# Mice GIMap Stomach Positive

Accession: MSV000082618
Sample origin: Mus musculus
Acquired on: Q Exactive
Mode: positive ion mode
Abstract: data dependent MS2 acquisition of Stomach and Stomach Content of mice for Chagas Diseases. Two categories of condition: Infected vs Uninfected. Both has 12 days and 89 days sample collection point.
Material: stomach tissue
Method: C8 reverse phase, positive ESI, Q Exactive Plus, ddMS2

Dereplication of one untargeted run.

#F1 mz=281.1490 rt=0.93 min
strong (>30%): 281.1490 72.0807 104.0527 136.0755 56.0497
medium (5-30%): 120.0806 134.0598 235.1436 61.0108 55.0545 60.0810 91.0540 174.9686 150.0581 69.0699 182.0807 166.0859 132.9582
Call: C14H21N2O4+; most likely C14H20N2O4 as [M+H]+. No structure assigned. Likely class: Carboxylic acids and derivatives.
Peak assignments: m/z 281.1490 precursor; m/z 235.1436 C13H19N2O2+ (loss of CH2O2); m/z 182.0807 C9H12NO3+ (loss of C5H9NO); m/z 166.0859 C9H12NO2+ (loss of C5H9NO2); m/z 136.0755 C8H10NO+ (loss of C6H11NO3); m/z 134.0598 C8H8NO+ (loss of C6H13NO3); m/z 120.0806 C8H10N+ (loss of C6H11NO4); m/z 91.0540 C7H7+ (loss of C7H14N2O4); m/z 72.0807 C4H10N+; m/z 69.0699 C5H9+; m/z 60.0810 C3H10N+; m/z 56.0497 C3H6N+; m/z 55.0545 C4H7+

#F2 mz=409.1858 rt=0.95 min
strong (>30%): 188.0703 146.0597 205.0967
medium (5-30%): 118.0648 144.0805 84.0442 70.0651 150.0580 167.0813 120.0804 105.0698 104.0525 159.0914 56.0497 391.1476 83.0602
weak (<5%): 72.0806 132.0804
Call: The ion is C22H25N4O4+. Likely class: Indoles and derivatives.
Chance of each structure for C11H12N2O2 [2M+H]+: Tryptophan, NC(Cc1c[nH]c2ccccc12)C(=O)O, p=30%; not listed, p=70%
Peak assignments: m/z 205.0967 C11H13N2O2+; m/z 188.0703 C11H10NO2+; m/z 167.0813 C8H11N2O2+; m/z 159.0914 C10H11N2+; m/z 146.0597 C9H8NO+; m/z 144.0805 C10H10N+; m/z 132.0804 C9H10N+; m/z 120.0804 C8H10N+; m/z 118.0648 C8H8N+; m/z 105.0698 C8H9+; m/z 84.0442 C4H6NO+; m/z 83.0602 C4H7N2+; m/z 72.0806 C4H10N+; m/z 70.0651 C4H8N+; m/z 56.0497 C3H6N+

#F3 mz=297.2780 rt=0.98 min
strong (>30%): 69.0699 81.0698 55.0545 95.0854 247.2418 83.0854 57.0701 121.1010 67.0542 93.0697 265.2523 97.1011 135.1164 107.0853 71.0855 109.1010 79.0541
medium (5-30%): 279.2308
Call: Level 4: C19H36O2 | [M+H]+.
Peak assignments: m/z 265.2523 C18H33O+ (loss of CH4O); m/z 247.2418 C18H31+ (loss of CH6O2); m/z 135.1164 C10H15+ (loss of C9H22O2); m/z 121.1010 C9H13+ (loss of C10H24O2); m/z 109.1010 C8H13+ (loss of C11H24O2); m/z 107.0853 C8H11+ (loss of C11H26O2); m/z 97.1011 C7H13+; m/z 95.0854 C7H11+; m/z 93.0697 C7H9+; m/z 83.0854 C6H11+; m/z 81.0698 C6H9+; m/z 79.0541 C6H7+; m/z 71.0855 C5H11+; m/z 69.0699 C5H9+; m/z 67.0542 C5H7+; m/z 57.0701 C4H9+; m/z 55.0545 C4H7+

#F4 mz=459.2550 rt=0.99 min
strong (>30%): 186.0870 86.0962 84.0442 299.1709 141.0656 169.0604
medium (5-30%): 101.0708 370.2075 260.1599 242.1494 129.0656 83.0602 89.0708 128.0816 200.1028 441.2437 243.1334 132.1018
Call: C19H35N6O7+; most likely C19H34N6O7 as [M+H]+. No structure assigned.
Peak assignments: m/z 441.2437 C19H33N6O6+ (loss of H2O); m/z 370.2075 C16H28N5O5+ (loss of C3H7NO2); m/z 299.1709 C13H23N4O4+ (loss of C6H12N2O3); m/z 260.1599 C11H22N3O4+ (loss of C8H13N3O3); m/z 243.1334 C11H19N2O4+; m/z 242.1494 C11H20N3O3+; m/z 200.1028 C8H14N3O3+; m/z 186.0870 C7H12N3O3+; m/z 169.0604 C7H9N2O3+; m/z 141.0656 C6H9N2O2+; m/z 132.1018 C6H14NO2+; m/z 129.0656 C5H9N2O2+; m/z 128.0816 C5H10N3O+; m/z 101.0708 C4H9N2O+; m/z 89.0708 C3H9N2O+; m/z 86.0962 C5H12N+; m/z 84.0442 C4H6NO+; m/z 83.0602 C4H7N2+

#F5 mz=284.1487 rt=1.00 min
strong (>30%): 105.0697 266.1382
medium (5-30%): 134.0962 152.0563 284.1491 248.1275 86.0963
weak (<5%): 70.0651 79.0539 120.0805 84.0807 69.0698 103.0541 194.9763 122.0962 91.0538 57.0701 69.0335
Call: C14H22NO5+; most likely C14H21NO5 as [M+H]+. No structure assigned.
Chance of each structure for C14H21NO5 [M+H]+: 3,4,5,6-tetrahydroxy-2-(2-phenylethylamino)hexanal, O=CC(NCCc1ccccc1)C(O)C(O)C(O)CO, p=14%; OCC1OC(O)(CNCCc2ccccc2)C(O)C1O (in silico), p=5%; OC1COC(O)(CNCCc2ccccc2)C(O)C1O (in silico), p=5%; OCC1(O)OC(CNCCc2ccccc2)C(O)C1O, p=3%; not listed, p=73%
Peak assignments: m/z 284.1491 precursor; m/z 266.1382 C14H20NO4+ (loss of H2O); m/z 248.1275 C14H18NO3+ (loss of 2 H2O); m/z 134.0962 C9H12N+ (loss of C5H10O5); m/z 105.0697 C8H9+ (loss of C6H13NO5); m/z 86.0963 C5H12N+ (loss of C9H10O5); m/z 70.0651 C4H8N+

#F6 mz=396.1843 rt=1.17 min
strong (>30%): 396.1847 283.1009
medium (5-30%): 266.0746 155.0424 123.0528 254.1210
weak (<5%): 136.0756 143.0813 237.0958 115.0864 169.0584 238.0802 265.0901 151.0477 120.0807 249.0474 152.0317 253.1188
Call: C15H27N5NaO6+; most likely C15H27N5O6 as [M+Na]+. No structure assigned. Likely class: Polypeptides.
Peak assignments: m/z 396.1847 precursor; m/z 283.1009 C9H16N4NaO5+ (loss of C6H11NO); m/z 266.0746 C9H13N3NaO5+ (loss of C6H14N2O); m/z 265.0901 C9H14N4NaO4+ (loss of C6H13NO2); m/z 254.1210 C8H17N5NaO3+ (loss of C7H10O3); m/z 253.1188 C12H17N2O4+ (loss of C3H10N3NaO2); m/z 249.0474 C9H10N2NaO5+ (loss of C6H17N3O); m/z 238.0802 C8H13N3NaO4+ (loss of C7H14N2O2); m/z 237.0958 C8H14N4NaO3+ (loss of C7H13NO3); m/z 169.0584 C5H10N2NaO3+; m/z 155.0424 C4H8N2NaO3+; m/z 152.0317 C5H7NNaO3+; m/z 151.0477 C5H8N2NaO2+; m/z 143.0813 C6H11N2O2+; m/z 136.0756 C8H10NO+; m/z 123.0528 C4H8N2NaO+; m/z 120.0807 C8H10N+; m/z 115.0864 C5H11N2O+

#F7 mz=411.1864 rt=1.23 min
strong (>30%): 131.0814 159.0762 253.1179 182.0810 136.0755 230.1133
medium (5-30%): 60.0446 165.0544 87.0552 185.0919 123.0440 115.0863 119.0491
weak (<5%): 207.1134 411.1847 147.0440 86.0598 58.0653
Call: C18H27N4O7+; most likely C18H26N4O7 as [M+H]+. No structure assigned. Likely class: Polypeptides.
Chance of each structure for C18H26N4O7 [M+H]+: CC(NC(=O)C(N)CO)C(=O)NC(C)C(=O)NC(Cc1ccc(O)cc1)C(=O)O (in silico), p=19%; not listed, p=81%
Peak assignments: m/z 411.1847 precursor; m/z 253.1179 C12H17N2O4+ (loss of C6H10N2O3); m/z 230.1133 C9H16N3O4+ (loss of C9H11NO3); m/z 207.1134 C11H15N2O2+; m/z 185.0919 C8H13N2O3+; m/z 182.0810 C9H12NO3+; m/z 165.0544 C9H9O3+; m/z 159.0762 C6H11N2O3+; m/z 136.0755 C8H10NO+; m/z 131.0814 C5H11N2O2+; m/z 123.0440 C7H7O2+; m/z 119.0491 C8H7O+; m/z 115.0863 C5H11N2O+; m/z 87.0552 C3H7N2O+; m/z 60.0446 C2H6NO+

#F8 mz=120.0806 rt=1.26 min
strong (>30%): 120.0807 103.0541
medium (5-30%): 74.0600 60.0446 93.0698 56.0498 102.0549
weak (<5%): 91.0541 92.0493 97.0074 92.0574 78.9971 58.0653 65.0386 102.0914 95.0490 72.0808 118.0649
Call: The ion is C8H10N+. May be an in-source fragment.
Peak assignments: m/z 120.0807 precursor; m/z 103.0541 C8H7+ (loss of NH3); m/z 93.0698 C7H9+ (loss of HCN); m/z 92.0493 C6H6N+ (loss of C2H4); m/z 91.0541 C7H7+ (loss of CH3N); m/z 56.0498 C3H6N+ (loss of C5H4)

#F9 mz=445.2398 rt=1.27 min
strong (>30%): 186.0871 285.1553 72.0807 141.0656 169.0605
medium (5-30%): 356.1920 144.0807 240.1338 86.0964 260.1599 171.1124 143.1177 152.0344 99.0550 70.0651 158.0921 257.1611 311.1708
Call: C18H33N6O7+; most likely C18H32N6O7 as [M+H]+. No structure assigned. Likely class: Carboxylic acids and derivatives.
Chance of each structure for C18H32N6O7 [M+H]+: CC(N)C(=O)NC(CC(N)=O)C(=O)NC(C(=O)NC(C)C(=O)NC(C)C(=O)O)C(C)C (in silico), p=15%; not listed, p=85%
Peak assignments: m/z 356.1920 C15H26N5O5+ (loss of C3H7NO2); m/z 311.1708 C14H23N4O4+ (loss of C4H10N2O3); m/z 285.1553 C12H21N4O4+ (loss of C6H12N2O3); m/z 260.1599 C11H22N3O4+ (loss of C7H11N3O3); m/z 257.1611 C11H21N4O3+ (loss of C7H12N2O4); m/z 240.1338 C11H18N3O3+; m/z 186.0871 C7H12N3O3+; m/z 171.1124 C8H15N2O2+; m/z 169.0605 C7H9N2O3+; m/z 158.0921 C6H12N3O2+; m/z 152.0344 C7H6NO3+; m/z 144.0807 C10H10N+; m/z 143.1177 C7H15N2O+; m/z 141.0656 C6H9N2O2+; m/z 99.0550 C4H7N2O+; m/z 86.0964 C5H12N+; m/z 72.0807 C4H10N+; m/z 70.0651 C4H8N+

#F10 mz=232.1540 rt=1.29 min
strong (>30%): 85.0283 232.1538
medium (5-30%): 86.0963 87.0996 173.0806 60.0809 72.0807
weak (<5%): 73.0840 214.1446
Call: [M+H]+ of CAR 4:0, C11H21NO4 (rule-based lipid annotation).
Peak assignments: m/z 232.1538 precursor; m/z 173.0806 C8H13O4+ (loss of C3H9N); m/z 86.0963 C5H12N+ (loss of C6H10O4); m/z 85.0283 C4H5O2+ (loss of C7H17NO2); m/z 72.0807 C4H10N+ (loss of C7H12O4); m/z 60.0809 C3H10N+ (loss of C8H12O4)

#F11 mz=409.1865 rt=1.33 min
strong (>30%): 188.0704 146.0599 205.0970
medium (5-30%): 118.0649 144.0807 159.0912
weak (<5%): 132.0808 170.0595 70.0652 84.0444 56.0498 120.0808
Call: The ion is C22H25N4O4+. Likely class: Indoles and derivatives.
Chance of each structure for C11H12N2O2 [2M+H]+: Tryptophan, NC(Cc1c[nH]c2ccccc12)C(=O)O, p=30%; not listed, p=70%
Peak assignments: m/z 205.0970 C11H13N2O2+; m/z 188.0704 C11H10NO2+; m/z 170.0595 C11H8NO+; m/z 159.0912 C10H11N2+; m/z 146.0599 C9H8NO+; m/z 144.0807 C10H10N+; m/z 132.0808 C9H10N+; m/z 118.0649 C8H8N+

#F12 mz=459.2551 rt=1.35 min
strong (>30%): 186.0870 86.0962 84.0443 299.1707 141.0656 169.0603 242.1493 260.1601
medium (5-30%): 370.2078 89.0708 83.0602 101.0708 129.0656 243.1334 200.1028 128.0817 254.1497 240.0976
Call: C19H35N6O7+; most likely C19H34N6O7 as [M+H]+. No structure assigned.
Peak assignments: m/z 370.2078 C16H28N5O5+ (loss of C3H7NO2); m/z 299.1707 C13H23N4O4+ (loss of C6H12N2O3); m/z 260.1601 C11H22N3O4+ (loss of C8H13N3O3); m/z 254.1497 C12H20N3O3+; m/z 243.1334 C11H19N2O4+; m/z 242.1493 C11H20N3O3+; m/z 240.0976 C10H14N3O4+; m/z 200.1028 C8H14N3O3+; m/z 186.0870 C7H12N3O3+; m/z 169.0603 C7H9N2O3+; m/z 141.0656 C6H9N2O2+; m/z 129.0656 C5H9N2O2+; m/z 128.0817 C5H10N3O+; m/z 101.0708 C4H9N2O+; m/z 89.0708 C3H9N2O+; m/z 86.0962 C5H12N+; m/z 84.0443 C4H6NO+; m/z 83.0602 C4H7N2+

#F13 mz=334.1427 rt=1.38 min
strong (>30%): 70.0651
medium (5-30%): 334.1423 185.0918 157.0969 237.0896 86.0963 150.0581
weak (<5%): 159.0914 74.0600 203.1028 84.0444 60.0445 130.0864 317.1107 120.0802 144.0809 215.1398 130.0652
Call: C13H24N3O5S+; most likely C13H23N3O5S as [M+H]+. No structure assigned.
Chance of each structure for C13H23N3O5S [M+H]+: Pro-Ser-Met, CSCCC(NC(=O)C(CO)NC(=O)C1CCCN1)C(=O)O, p=43%; not listed, p=57%
Peak assignments: m/z 334.1423 precursor; m/z 237.0896 C8H17N2O4S+ (loss of C5H7NO); m/z 185.0918 C8H13N2O3+ (loss of C5H11NO2S); m/z 159.0914 C10H11N2+ (loss of C3H13NO5S); m/z 157.0969 C7H13N2O2+ (loss of C6H11NO3S); m/z 150.0581 C5H12NO2S+ (loss of C8H12N2O3); m/z 86.0963 C5H12N+; m/z 70.0651 C4H8N+

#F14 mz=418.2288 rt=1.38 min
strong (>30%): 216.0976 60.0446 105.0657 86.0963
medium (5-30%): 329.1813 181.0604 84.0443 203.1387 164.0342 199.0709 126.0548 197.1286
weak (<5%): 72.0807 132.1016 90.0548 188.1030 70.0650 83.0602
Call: C17H32N5O7+; most likely C17H31N5O7 as [M+H]+. No structure assigned.
Chance of each structure for C17H31N5O7 [M+H]+: CC(C)CC(NC(=O)C(CCC(N)=O)NC(=O)C(N)CO)C(=O)NC(C)C(=O)O (in silico), p=15%; not listed, p=85%
Peak assignments: m/z 329.1813 C14H25N4O5+ (loss of C3H7NO2); m/z 216.0976 C8H14N3O4+; m/z 203.1387 C9H19N2O3+; m/z 199.0709 C8H11N2O4+; m/z 197.1286 C10H17N2O2+; m/z 181.0604 C8H9N2O3+; m/z 164.0342 C8H6NO3+; m/z 132.1016 C6H14NO2+; m/z 126.0548 C6H8NO2+; m/z 105.0657 C3H9N2O2+; m/z 86.0963 C5H12N+; m/z 84.0443 C4H6NO+; m/z 72.0807 C4H10N+; m/z 60.0446 C2H6NO+

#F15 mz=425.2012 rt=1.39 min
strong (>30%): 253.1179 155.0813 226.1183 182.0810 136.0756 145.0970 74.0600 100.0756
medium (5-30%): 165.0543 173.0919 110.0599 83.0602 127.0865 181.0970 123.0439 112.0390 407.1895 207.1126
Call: C19H29N4O7+; most likely C19H28N4O7 as [M+H]+. No structure assigned. Likely class: Polypeptides.
Chance of each structure for C19H28N4O7 [M+H]+: CC(N)C(=O)NC(C(=O)NC(C)C(=O)NC(Cc1ccc(O)cc1)C(=O)O)C(C)O (in silico), p=18%; CC(NC(=O)C(C)NC(=O)C(N)C(C)O)C(=O)NC(Cc1ccc(O)cc1)C(=O)O (in silico), p=3%; not listed, p=79%
Peak assignments: m/z 253.1179 C12H17N2O4+ (loss of C7H12N2O3); m/z 226.1183 C10H16N3O3+ (loss of C9H13NO4); m/z 207.1126 C11H15N2O2+; m/z 182.0810 C9H12NO3+; m/z 181.0970 C9H13N2O2+; m/z 173.0919 C7H13N2O3+; m/z 165.0543 C9H9O3+; m/z 155.0813 C7H11N2O2+; m/z 145.0970 C6H13N2O2+; m/z 136.0756 C8H10NO+; m/z 127.0865 C6H11N2O+; m/z 123.0439 C7H7O2+; m/z 112.0390 C5H6NO2+; m/z 110.0599 C6H8NO+; m/z 100.0756 C5H10NO+; m/z 83.0602 C4H7N2+; m/z 74.0600 C3H8NO+

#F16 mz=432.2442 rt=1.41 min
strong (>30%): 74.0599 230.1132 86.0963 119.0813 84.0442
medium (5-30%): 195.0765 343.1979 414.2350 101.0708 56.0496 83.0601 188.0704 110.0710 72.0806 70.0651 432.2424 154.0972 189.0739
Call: C18H34N5O7+; most likely C18H33N5O7 as [M+H]+. No structure assigned.
Peak assignments: m/z 432.2424 precursor; m/z 414.2350 C18H32N5O6+ (loss of H2O); m/z 343.1979 C15H27N4O5+ (loss of C3H7NO2); m/z 230.1132 C9H16N3O4+; m/z 195.0765 C9H11N2O3+; m/z 188.0704 C11H10NO2+; m/z 154.0972 C7H12N3O+; m/z 119.0813 C4H11N2O2+; m/z 110.0710 C5H8N3+; m/z 101.0708 C4H9N2O+; m/z 86.0963 C5H12N+; m/z 84.0442 C4H6NO+; m/z 83.0601 C4H7N2+; m/z 74.0599 C3H8NO+; m/z 72.0806 C4H10N+; m/z 70.0651 C4H8N+; m/z 56.0496 C3H6N+

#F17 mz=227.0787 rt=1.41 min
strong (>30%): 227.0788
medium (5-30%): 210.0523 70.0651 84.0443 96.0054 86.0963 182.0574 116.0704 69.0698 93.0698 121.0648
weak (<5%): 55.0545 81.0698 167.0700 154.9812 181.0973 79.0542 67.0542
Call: C11H12N2NaO2+; most likely C11H12N2O2 as [M+Na]+. No structure assigned.
Chance of each structure for C11H12N2O2 [M+Na]+: Tryptophan, NC(Cc1c[nH]c2ccccc12)C(=O)O, p=29%; not listed, p=71%
Peak assignments: m/z 227.0788 precursor; m/z 210.0523 C11H9NNaO2+ (loss of NH3); m/z 182.0574 C10H9NNaO+ (loss of CH3NO); m/z 167.0700 C10H10NNa+•; m/z 121.0648 C8H9O+ (loss of C3H3N2NaO); m/z 116.0704 C5H10NO2+ (loss of C6H2NNa); m/z 96.0054 C2H3NNaO2+ (loss of C9H9N); m/z 93.0698 C7H9+ (loss of C4H3N2NaO2); m/z 84.0443 C4H6NO+ (loss of C7H6NNaO); m/z 81.0698 C6H9+ (loss of C5H3N2NaO2); m/z 79.0542 C6H7+ (loss of C5H5N2NaO2); m/z 70.0651 C4H8N+ (loss of C7H4NNaO2); m/z 69.0698 C5H9+ (loss of C6H3N2NaO2); m/z 67.0542 C5H7+ (loss of C6H5N2NaO2); m/z 55.0545 C4H7+ (loss of C7H5N2NaO2)

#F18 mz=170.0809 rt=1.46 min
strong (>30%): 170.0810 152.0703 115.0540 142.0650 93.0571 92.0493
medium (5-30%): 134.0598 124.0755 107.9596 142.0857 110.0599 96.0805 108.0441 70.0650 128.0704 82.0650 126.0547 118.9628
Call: The ion is C8H12NO3+.
Peak assignments: m/z 170.0810 precursor; m/z 152.0703 C8H10NO2+ (loss of H2O); m/z 142.0857 C7H12NO2+ (loss of CO); m/z 134.0598 C8H8NO+ (loss of 2 H2O); m/z 128.0704 C6H10NO2+ (loss of C2H2O); m/z 126.0547 C6H8NO2+ (loss of C2H4O); m/z 124.0755 C7H10NO+ (loss of CH2O2); m/z 110.0599 C6H8NO+ (loss of C2H4O2); m/z 108.0441 C6H6NO+ (loss of C2H6O2); m/z 96.0805 C6H10N+ (loss of C2H2O3); m/z 93.0571 C6H7N+•; m/z 92.0493 C6H6N+ (loss of C2H6O3); m/z 82.0650 C5H8N+ (loss of C3H4O3); m/z 70.0650 C4H8N+ (loss of C4H4O3)

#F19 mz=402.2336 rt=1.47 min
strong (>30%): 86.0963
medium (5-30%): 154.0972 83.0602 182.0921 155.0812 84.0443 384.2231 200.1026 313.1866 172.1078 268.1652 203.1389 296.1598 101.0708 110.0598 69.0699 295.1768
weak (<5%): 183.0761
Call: C17H32N5O6+; most likely C17H31N5O6 as [M+H]+. No structure assigned. Likely class: Polypeptides.
Chance of each structure for C17H31N5O6 [M+H]+: CCC(C)C(NC(=O)C(C)NC(=O)C(N)CCC(N)=O)C(=O)NC(C)C(=O)O (in silico), p=19%; not listed, p=81%
Peak assignments: m/z 384.2231 C17H30N5O5+ (loss of H2O); m/z 313.1866 C14H25N4O4+ (loss of C3H7NO2); m/z 296.1598 C14H22N3O4+ (loss of C3H10N2O2); m/z 295.1768 C14H23N4O3+ (loss of C3H9NO3); m/z 268.1652 C13H22N3O3+ (loss of C4H10N2O3); m/z 203.1389 C9H19N2O3+ (loss of C8H13N3O3); m/z 200.1026 C8H14N3O3+; m/z 183.0761 C8H11N2O3+; m/z 182.0921 C8H12N3O2+; m/z 172.1078 C7H14N3O2+; m/z 155.0812 C7H11N2O2+; m/z 154.0972 C7H12N3O+; m/z 110.0598 C6H8NO+; m/z 101.0708 C4H9N2O+; m/z 86.0963 C5H12N+; m/z 84.0443 C4H6NO+; m/z 83.0602 C4H7N2+; m/z 69.0699 C5H9+

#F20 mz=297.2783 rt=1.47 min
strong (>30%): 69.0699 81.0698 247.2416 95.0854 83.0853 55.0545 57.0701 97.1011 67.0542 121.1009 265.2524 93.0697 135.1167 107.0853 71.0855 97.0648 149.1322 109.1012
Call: Ion C19H37O2+; neutral C19H36O2, RDBE 2; structure open.
Peak assignments: m/z 265.2524 C18H33O+ (loss of CH4O); m/z 247.2416 C18H31+ (loss of CH6O2); m/z 149.1322 C11H17+ (loss of C8H20O2); m/z 135.1167 C10H15+ (loss of C9H22O2); m/z 121.1009 C9H13+ (loss of C10H24O2); m/z 109.1012 C8H13+ (loss of C11H24O2); m/z 107.0853 C8H11+ (loss of C11H26O2); m/z 97.1011 C7H13+; m/z 97.0648 C6H9O+; m/z 95.0854 C7H11+; m/z 93.0697 C7H9+; m/z 83.0853 C6H11+; m/z 81.0698 C6H9+; m/z 71.0855 C5H11+; m/z 69.0699 C5H9+; m/z 67.0542 C5H7+; m/z 57.0701 C4H9+; m/z 55.0545 C4H7+

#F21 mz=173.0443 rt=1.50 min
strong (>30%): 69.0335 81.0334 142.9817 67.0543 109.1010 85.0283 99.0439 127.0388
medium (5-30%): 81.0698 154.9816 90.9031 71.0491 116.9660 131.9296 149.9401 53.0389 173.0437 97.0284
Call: The ion is C7H9O5+.
Peak assignments: m/z 173.0437 precursor; m/z 127.0388 C6H7O3+ (loss of CH2O2); m/z 99.0439 C5H7O2+ (loss of C2H2O3); m/z 97.0284 C5H5O2+ (loss of C2H4O3); m/z 85.0283 C4H5O2+ (loss of C3H4O3); m/z 81.0334 C5H5O+ (loss of C2H4O4); m/z 71.0491 C4H7O+ (loss of C3H2O4); m/z 69.0335 C4H5O+ (loss of C3H4O4); m/z 67.0543 C5H7+ (loss of C2H2O5); m/z 53.0389 C4H5+ (loss of C3H4O5)

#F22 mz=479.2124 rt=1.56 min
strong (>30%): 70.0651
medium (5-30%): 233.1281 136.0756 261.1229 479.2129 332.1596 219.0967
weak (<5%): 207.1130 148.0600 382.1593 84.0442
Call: C22H31N4O8+; most likely C22H30N4O8 as [M+H]+. No structure assigned. Likely class: Polypeptides.
Chance of each structure for C22H30N4O8 [M+H]+: CC(NC(=O)C(Cc1ccc(O)cc1)NC(=O)C1CCCN1)C(=O)NC(CCC(=O)O)C(=O)O (in silico), p=21%; not listed, p=79%
Peak assignments: m/z 479.2129 precursor; m/z 332.1596 C17H22N3O4+ (loss of C5H9NO4); m/z 261.1229 C14H17N2O3+; m/z 233.1281 C13H17N2O2+; m/z 219.0967 C8H15N2O5+; m/z 136.0756 C8H10NO+; m/z 70.0651 C4H8N+

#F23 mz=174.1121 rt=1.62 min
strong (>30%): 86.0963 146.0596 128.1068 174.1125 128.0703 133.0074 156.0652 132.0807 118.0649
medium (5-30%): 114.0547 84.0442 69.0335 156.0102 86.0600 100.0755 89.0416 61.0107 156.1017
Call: C8H16NO3+; most likely C8H15NO3 as [M+H]+. No structure assigned. Likely class: Carboxylic acids and derivatives.
Chance of each structure for C8H15NO3 [M+H]+: N-acetyl-l-leucine, CC(=O)NC(CC(C)C)C(=O)O, p=21%; N-Acetyl-allo-isoleucine, CCC(C)C(NC(C)=O)C(=O)O, p=16%; N-acetyl-d-norleucine, CCCCC(NC(C)=O)C(=O)O, p=5%; not listed, p=58%
Peak assignments: m/z 174.1125 precursor; m/z 156.1017 C8H14NO2+ (loss of H2O); m/z 128.1068 C7H14NO+ (loss of CH2O2); m/z 128.0703 C6H10NO2+ (loss of C2H6O); m/z 114.0547 C5H8NO2+ (loss of C3H8O); m/z 100.0755 C5H10NO+ (loss of C3H6O2); m/z 86.0963 C5H12N+ (loss of C3H4O3); m/z 86.0600 C4H8NO+ (loss of C4H8O2); m/z 84.0442 C4H6NO+ (loss of C4H10O2); m/z 69.0335 C4H5O+ (loss of C4H11NO2)

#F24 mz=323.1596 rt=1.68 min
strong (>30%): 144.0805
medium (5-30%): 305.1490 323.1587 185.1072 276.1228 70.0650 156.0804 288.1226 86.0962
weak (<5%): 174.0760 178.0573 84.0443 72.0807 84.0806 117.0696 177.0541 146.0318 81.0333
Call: C16H23N2O5+; most likely C16H22N2O5 as [M+H]+. No structure assigned.
Chance of each structure for C16H22N2O5 [M+H]+: OCC1OC(O)C(NCCc2c[nH]c3ccccc23)C(O)C1O (in silico), p=7%; NCCc1cn(C2OC(CO)C(O)C(O)C2O)c2ccccc12, p=6%; OCC1OC(NCCc2c[nH]c3ccccc23)C(O)C(O)C1O (in silico), p=3%; not listed, p=84%
Peak assignments: m/z 323.1587 precursor; m/z 305.1490 C16H21N2O4+ (loss of H2O); m/z 288.1226 C16H18NO4+ (loss of H2O + NH3); m/z 276.1228 C15H18NO4+ (loss of CH5NO); m/z 185.1072 C12H13N2+ (loss of C4H10O5); m/z 174.0760 C7H12NO4+ (loss of C9H11NO); m/z 156.0804 C11H10N+ (loss of C5H13NO5); m/z 144.0805 C10H10N+ (loss of C6H13NO5); m/z 86.0962 C5H12N+; m/z 84.0443 C4H6NO+; m/z 70.0650 C4H8N+

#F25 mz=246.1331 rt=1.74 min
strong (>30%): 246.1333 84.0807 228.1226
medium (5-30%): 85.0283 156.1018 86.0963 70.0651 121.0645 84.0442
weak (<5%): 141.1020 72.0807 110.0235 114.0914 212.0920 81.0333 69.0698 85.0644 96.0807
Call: Best ion formula, uncertain: C11H20NO5+.
Peak assignments: m/z 246.1333 precursor; m/z 228.1226 C11H18NO4+ (loss of H2O); m/z 212.0920 C10H14NO4+ (loss of CH6O); m/z 156.1018 C8H14NO2+ (loss of C3H6O3); m/z 121.0645 C8H9O+ (loss of C3H11NO4); m/z 114.0914 C6H12NO+ (loss of C5H8O4); m/z 110.0235 C5H4NO2+ (loss of C6H16O3); m/z 96.0807 C6H10N+ (loss of C5H10O5); m/z 86.0963 C5H12N+ (loss of C6H8O5); m/z 85.0644 C5H9O+ (loss of C6H11NO4); m/z 85.0283 C4H5O2+ (loss of C7H15NO3); m/z 84.0807 C5H10N+ (loss of C6H10O5); m/z 84.0442 C4H6NO+ (loss of C7H14O4); m/z 81.0333 C5H5O+ (loss of C6H15NO4); m/z 72.0807 C4H10N+ (loss of C7H10O5); m/z 70.0651 C4H8N+ (loss of C7H12O5); m/z 69.0698 C5H9+ (loss of C6H11NO5)

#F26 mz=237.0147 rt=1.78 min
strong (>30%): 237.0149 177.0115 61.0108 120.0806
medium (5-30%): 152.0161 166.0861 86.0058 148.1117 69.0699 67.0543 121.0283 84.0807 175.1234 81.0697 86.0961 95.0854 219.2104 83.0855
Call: C10H9N2OS2+; most likely C10H8N2OS2 as [M+H]+. No structure assigned. Likely class: Benzothiazoles.
Chance of each structure for C10H8N2OS2 [M+H]+: 2-(4,5-dihydro-1,3-thiazol-2-yl)-1,3-benzothiazol-6-ol, Oc1ccc2nc(C3=NCCS3)sc2c1, p=52%; 2-(4,5-dihydro-1,3-thiazol-2-yl)-1,2-benzothiazol-3-one, O=c1c2ccccc2sn1C1=NCCS1, p=4%; 2-(4,5-dihydro-1,3-thiazol-2-yl)-1,3-benzothiazol-4-ol, Oc1cccc2sc(C3=NCCS3)nc12, p=4%; not listed, p=40%
Peak assignments: m/z 237.0149 precursor; m/z 177.0115 C8H5N2OS+ (loss of C2H4S); m/z 152.0161 C7H6NOS+ (loss of C3H3NS); m/z 86.0058 C3H4NS+ (loss of C7H5NOS); m/z 61.0108 C2H5S+ (loss of C8H4N2OS)

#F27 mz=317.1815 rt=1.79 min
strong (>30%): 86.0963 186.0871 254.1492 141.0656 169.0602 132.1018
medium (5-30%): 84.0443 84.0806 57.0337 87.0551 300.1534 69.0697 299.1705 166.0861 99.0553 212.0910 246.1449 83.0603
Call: C13H25N4O5+; most likely C13H24N4O5 as [M+H]+. No structure assigned. Likely class: Polypeptides.
Chance of each structure for C13H24N4O5 [M+H]+: Ala-Asn-Leu, CC(C)CC(NC(=O)C(CC(N)=O)NC(=O)C(C)N)C(=O)O, p=14%; Ala-Asn-Ile, CCC(C)C(NC(=O)C(CC(N)=O)NC(=O)C(C)N)C(=O)O, p=7%; not listed, p=79%
Peak assignments: m/z 299.1705 C13H23N4O4+ (loss of H2O); m/z 254.1492 C12H20N3O3+ (loss of CH5NO2); m/z 246.1449 C10H20N3O4+ (loss of C3H5NO); m/z 212.0910 C10H14NO4+ (loss of C3H11N3O); m/z 186.0871 C7H12N3O3+ (loss of C6H13NO2); m/z 169.0602 C7H9N2O3+ (loss of C6H16N2O2); m/z 166.0861 C9H12NO2+ (loss of C4H13N3O3); m/z 141.0656 C6H9N2O2+ (loss of C7H16N2O3); m/z 132.1018 C6H14NO2+ (loss of C7H11N3O3); m/z 99.0553 C4H7N2O+; m/z 87.0551 C3H7N2O+; m/z 86.0963 C5H12N+; m/z 84.0806 C5H10N+; m/z 84.0443 C4H6NO+; m/z 83.0603 C4H7N2+; m/z 69.0697 C5H9+; m/z 57.0337 C3H5O+

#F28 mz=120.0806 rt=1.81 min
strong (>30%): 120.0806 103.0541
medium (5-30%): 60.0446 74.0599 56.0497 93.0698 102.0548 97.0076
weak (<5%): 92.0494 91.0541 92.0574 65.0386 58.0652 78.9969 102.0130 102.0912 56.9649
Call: The ion is C8H10N+.
Peak assignments: m/z 120.0806 precursor; m/z 103.0541 C8H7+ (loss of NH3); m/z 93.0698 C7H9+ (loss of HCN); m/z 92.0494 C6H6N+ (loss of C2H4); m/z 91.0541 C7H7+ (loss of CH3N); m/z 65.0386 C5H5+ (loss of C3H5N); m/z 56.0497 C3H6N+ (loss of C5H4)

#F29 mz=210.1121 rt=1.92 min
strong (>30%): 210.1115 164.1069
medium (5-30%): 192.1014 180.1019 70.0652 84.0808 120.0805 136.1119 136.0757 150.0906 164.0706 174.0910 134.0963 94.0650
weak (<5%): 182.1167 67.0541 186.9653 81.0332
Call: The ion is C11H16NO3+.
Peak assignments: m/z 210.1115 precursor; m/z 192.1014 C11H14NO2+ (loss of H2O); m/z 182.1167 C10H16NO2+ (loss of CO); m/z 180.1019 C10H14NO2+ (loss of CH2O); m/z 174.0910 C11H12NO+ (loss of 2 H2O); m/z 164.1069 C10H14NO+ (loss of CH2O2); m/z 164.0706 C9H10NO2+ (loss of C2H6O); m/z 150.0906 C9H12NO+ (loss of C2H4O2); m/z 136.1119 C9H14N+ (loss of C2H2O3); m/z 136.0757 C8H10NO+ (loss of C3H6O2); m/z 134.0963 C9H12N+ (loss of C2H4O3); m/z 120.0805 C8H10N+ (loss of C3H6O3); m/z 94.0650 C6H8N+ (loss of C5H8O3); m/z 84.0808 C5H10N+ (loss of C6H6O3); m/z 81.0332 C5H5O+ (loss of C6H11NO2); m/z 70.0652 C4H8N+ (loss of C7H8O3); m/z 67.0541 C5H7+ (loss of C6H9NO3)
